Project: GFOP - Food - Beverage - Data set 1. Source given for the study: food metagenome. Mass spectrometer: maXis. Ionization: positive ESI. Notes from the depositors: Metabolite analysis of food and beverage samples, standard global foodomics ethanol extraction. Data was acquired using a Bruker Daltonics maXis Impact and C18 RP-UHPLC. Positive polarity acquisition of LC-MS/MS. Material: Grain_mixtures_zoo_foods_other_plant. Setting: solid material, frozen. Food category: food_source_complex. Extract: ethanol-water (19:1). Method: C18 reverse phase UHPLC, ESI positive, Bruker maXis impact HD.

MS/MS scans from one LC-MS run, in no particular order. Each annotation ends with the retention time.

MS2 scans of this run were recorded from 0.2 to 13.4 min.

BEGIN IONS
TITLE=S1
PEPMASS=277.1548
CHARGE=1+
87.043 4 C4H7O2+
132.044 100 C8H6NO+
133.046 6
146.060 65 C9H8NO+
147.045 8 C9H7O2+
147.067 7
190.087 70 C11H12NO2+
191.086 9
218.082 90 C12H12NO3+
219.085 11
277.155 13 C15H21N2O3+ precursor
END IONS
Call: Ion formula probably C15H21N2O3+. Retention time: 1.3 min.
Possible structures for C15H21N2O3 [M]+ (probability): C[N+](C)(C)CCOC(=O)CC1C(=O)Nc2ccccc21 (in silico) 0.13 | other 0.87

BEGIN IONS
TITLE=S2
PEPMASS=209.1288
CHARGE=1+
78.034 12 C5H4N+
98.976 7
106.029 88 C6H4NO+
146.995 6
147.044 5
150.055 100 C8H8NO2+
151.059 8
END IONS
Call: Ion formula C11H17N2O2+; adduct and structure open. Retention time: 0.4 min.

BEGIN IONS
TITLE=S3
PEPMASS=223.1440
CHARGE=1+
120.045 100 C7H6NO+
121.029 56 C7H5O2+
132.044 5
164.071 77 C9H10NO2+
165.054 42
166.056 8
END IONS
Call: Ion formula C12H19N2O2+; adduct and structure open. Retention time: 0.6 min.

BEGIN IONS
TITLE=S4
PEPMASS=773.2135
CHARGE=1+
85.029 4
287.056 100 C15H11O6+
288.058 18
289.056 4
449.106 26
450.107 7
END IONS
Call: Ion formula C33H41O21+; adduct and structure open. Class: Flavonoids. Retention time: 2.9 min.

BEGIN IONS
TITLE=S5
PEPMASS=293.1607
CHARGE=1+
84.045 4 C4H6NO+
119.049 14 C8H7O+
120.052 3
120.080 24 C8H10N+
147.044 100 C9H7O2+
147.125 4
148.045 10
175.038 10 C10H7O3+
186.093 4
193.049 4
207.065 7
237.076 14
275.152 3
END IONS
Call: C14H21N4O3+; most likely C14H20N4O3 as [M+H]+. No structure assigned. Class: Cinnamic acids and derivatives. Retention time: 1.6 min.
Possible structures for C14H20N4O3 [M+H]+ (probability): N=C(N)NCC(O)CCNC(=O)C=Cc1ccc(O)cc1 0.24 | NC(N)=NCCC(O)CNC(=O)C=Cc1ccc(O)cc1 0.04 | other 0.72
